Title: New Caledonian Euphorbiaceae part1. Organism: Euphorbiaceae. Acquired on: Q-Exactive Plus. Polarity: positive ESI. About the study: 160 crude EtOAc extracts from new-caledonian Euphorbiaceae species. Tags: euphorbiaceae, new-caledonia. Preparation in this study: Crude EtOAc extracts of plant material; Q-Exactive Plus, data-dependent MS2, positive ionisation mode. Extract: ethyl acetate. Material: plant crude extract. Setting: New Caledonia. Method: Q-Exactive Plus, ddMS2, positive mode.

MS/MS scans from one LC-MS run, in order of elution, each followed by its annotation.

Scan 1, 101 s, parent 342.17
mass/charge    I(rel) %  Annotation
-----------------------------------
     58.066      100.00 C3H8N+ dimethyliminium
     79.022        4.13
    114.092       10.07
    181.050        9.46
    210.169        3.74
    237.091       12.45 C16H13O2+ loss of C4H11NO2
    265.086       85.06 C17H13O3+ loss of C3H11NO
    266.090        8.74
    281.906        4.58
    282.089       19.29 C17H14O4+•
    297.112       72.17 C18H17O4+ loss of C2H7N
    298.118        3.87
    299.127       10.07
    342.169       25.42 precursor
Result: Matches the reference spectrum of Magnoflorine. Formula C20H24NO4, ion [M]+, structure Oc1c(OC)cc2c3c1-c1c(ccc(OC)c1O)CC3[N+](C)(C)CC2. Class: Aporphines.

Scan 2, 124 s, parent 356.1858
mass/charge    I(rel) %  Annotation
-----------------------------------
     58.066       95.12 C3H8N+ dimethyliminium
    114.092       12.67
    248.083       22.30
    249.089        5.21
    251.106       11.82 C17H15O2+ loss of C4H11NO2
    264.077       10.54
    279.101      100.00 C18H15O3+ loss of C3H11NO
    280.108       32.47
    281.115        7.17
    296.104       26.27 C18H16O4+•
    311.127       27.66 C19H19O4+ loss of C2H7N
    312.131        6.56
    313.143        7.87 C19H21O4+ loss of C2H5N
    356.184       22.61 precursor
Result: [M]+, C21H26NO4, COc1cc2c3c(c1O)-c1c(ccc(OC)c1OC)CC3[N+](C)(C)CC2, N-Methylcorydine [level 2] Regioisomers cannot be ruled out by MS2.

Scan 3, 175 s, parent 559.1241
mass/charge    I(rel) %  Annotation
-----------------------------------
    114.091       12.22
    153.018       63.28   C7H5O4+
    154.021        2.73
    177.018        4.47   C9H5O4+
    231.066       10.02 C13H11O4+
    241.049       11.55  C14H9O4+
    269.044       93.99  C15H9O5+
    270.048        8.56
    271.030        2.71
    271.060       78.91 C15H11O5+ (piece *C1C(=O)c2c(O)cc(O)cc2OC1c1ccc(O)cc1)
    272.063        5.31
    297.039      100.00  C16H9O6+
    298.042       10.38
    317.029        5.16  C15H9O8+
Result: Putatively Garcinia biflavonoid 1 (C30H22O11, [M+H]+): O=C1c2c(O)cc(O)c(C3C(=O)c4c(O)cc(O)cc4OC3c3ccc(O)cc3)c2OC(c2ccc(O)cc2)C1O. (Phenylpropanoids and polyketides > Flavonoids)

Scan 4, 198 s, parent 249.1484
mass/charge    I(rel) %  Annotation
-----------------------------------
     69.034       98.68 C4H5O+ loss of C11H16O2
     81.070       41.87 C6H9+ loss of C9H12O3
    107.086       49.61 C8H11+ loss of C7H10O3
    119.085       37.30 C9H11+ loss of C6H10O3
    133.065       34.99
    135.080      100.00 C9H11O+ loss of C6H10O2
    151.075       36.60
    161.096       32.89 C11H13O+ loss of C4H8O2
    177.127       43.29 C12H17O+ loss of C3H4O2
    185.132       44.87 C14H17+ loss of CH2O2 + H2O
    203.142       35.06
    217.085       66.41
    231.138       87.26 C15H19O2+ loss of H2O
    249.147       49.61 precursor
Result: Level 3: C15H20O3 | [M+H]+ | Rupestonic acid or isomer | C=C(C(=O)O)C1CCC(C)C2CC(=O)C(C)=C2C1. Class: Prenol lipids.

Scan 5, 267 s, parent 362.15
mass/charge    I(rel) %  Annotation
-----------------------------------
    121.101        3.32
    176.070        6.73 C10H10NO2+ loss of C10H15ClO
    188.070       16.74 C11H10NO2+ loss of C9H15ClO
    202.086        3.31 C12H12NO2+ loss of C8H13ClO
    216.102        7.26 C13H14NO2+ loss of C7H11ClO
    228.101        4.65 C14H14NO2+ loss of C6H11ClO
    266.117       43.38 C17H16NO2+ loss of C3H9ClO
    267.120        3.89
    308.164      100.00 C20H22NO2+ loss of H3ClO
    309.168       12.43
    326.173        3.78
    344.141       17.55 C20H23ClNO2+ loss of H2O
    345.144        2.68
    362.151       59.91 precursor
Result: Level 3: C20H24ClNO3 | [M+H]+ | Chloroaustralasine A or isomer | Cn1c(=O)c2c(c3ccccc31)OC(C)(C)C1CCC(C)(O)C(Cl)C21 The spectrum does not separate it from Isochloroaustralasine A (Cn1c2c(c(=O)c3ccccc31)C1C(Cl)C(C)(O)CCC1C(C)(C)O2).

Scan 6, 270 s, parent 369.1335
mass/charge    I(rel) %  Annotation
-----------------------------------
     81.070       11.24
    105.034       10.83
    109.101        9.87
    135.044      100.00   C8H7O2+
    151.075       46.31  C9H11O2+
    160.052       13.33 C10H8O2+•
    161.060       13.16  C10H9O2+
    185.060       12.19 C12H9O2+ loss of C9H12O4
    191.070       35.06 C11H11O3+ loss of C10H10O3
    203.070       26.98 C12H11O3+ loss of C9H10O3
    292.109       12.34
    319.097       10.03 C20H15O4+ loss of CH6O2
    320.104       72.36 C20H16O4+•
    333.113       11.67 C21H17O4+ loss of 2 H2O
Result: Formula C21H20O6, ion [M+H]+. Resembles Kaerophyllin (C(=C1C(=O)OCC1Cc1ccc2c(c1)OCO2)c1ccc(OC)c(OC)c1) but not peak for peak; possibly an isomer. Compound class: Furanoid lignans.

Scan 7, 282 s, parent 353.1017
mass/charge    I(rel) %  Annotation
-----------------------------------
    135.044      100.00   C8H7O2+
    160.052       27.34 C10H8O2+•
    161.059       16.28 C10H9O2+ loss of C10H8O4
    163.039       14.16 C9H7O3+ loss of C11H10O3
    175.039       23.40 C10H7O3+ loss of C10H10O3
    185.060        9.83 C12H9O2+ loss of C8H8O4
    203.070       24.50
    219.080       18.31 C16H11O+ loss of C4H6O5
    247.075       21.18 C17H11O2+ loss of C3H6O4
    249.091        9.75 C17H13O2+ loss of C3H4O4
    275.070       18.91 C18H11O3+ loss of C2H6O3
    277.086       27.91 C18H13O3+ loss of C2H4O3
    305.080       20.83 C19H13O4+ loss of CH4O2
    317.080       20.51 C20H13O4+ loss of 2 H2O
Result: Level 3: C20H16O6 | [M+H]+ | Savinin or isomer | O=C1OCC(Cc2ccc3c(c2)OCO3)C1=Cc1ccc2c(c1)OCO2

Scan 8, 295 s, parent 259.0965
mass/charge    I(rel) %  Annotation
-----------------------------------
    189.055       32.42 C11H9O3+ loss of C4H6O
    190.058        3.34
    203.070        5.03 C12H11O3+ loss of C3H4O
    205.049       29.25 C11H9O4+ loss of C4H6
    206.053        2.42
    217.050       43.65 C12H9O4+ loss of C3H6
    217.084       15.45
    218.053        3.16
    231.065        8.20
    231.101        5.83
    241.085        2.38
    243.065        2.81 C14H11O4+ loss of CH4
    244.073        8.85 C14H12O4+•
    259.096      100.00 precursor
Result: [M+H]+ of C15H14O4. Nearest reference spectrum Ptaeroxylin, CC1=CCc2c(cc3oc(C)cc(=O)c3c2O)OC1; the fit is partial, so an isomer is as likely. Belongs to Benzoxepines.

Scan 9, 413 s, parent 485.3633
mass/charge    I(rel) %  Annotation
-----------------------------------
     95.086       74.22    C7H11+
    107.086       36.55    C8H11+
    109.102       42.65    C8H13+
    119.086       30.20    C9H11+
    121.101       42.68
    133.101       45.78
    135.117       43.95
    175.148       48.51   C13H19+
    177.164       51.76   C13H21+
    189.164       74.76   C14H21+
    217.159       43.53  C15H21O+
    271.205       33.52  C19H27O+
    467.353      100.00 C31H47O3+ loss of H2O
    485.364       86.82 precursor
Result: Best formula C31H48O4 as [M+H]+; not identified further.

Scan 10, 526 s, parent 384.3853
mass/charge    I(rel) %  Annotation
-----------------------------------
     57.071       14.54     C4H9+
     62.061      100.00   C2H8NO+
     63.959        9.36
     63.963       15.23
     67.055        6.98     C5H7+
     69.071        5.81     C5H9+
     71.086       10.89    C5H11+
     81.070        9.75     C6H9+
     85.102        8.34    C6H13+
     95.086       16.65    C7H11+
     97.102        3.43
    109.102       10.61    C8H13+
    119.086        3.49
    367.358        6.30 C24H47O2+ loss of NH3
Result: Level 3: NAE 22:0 | C24H49NO2 | [M+H]+.
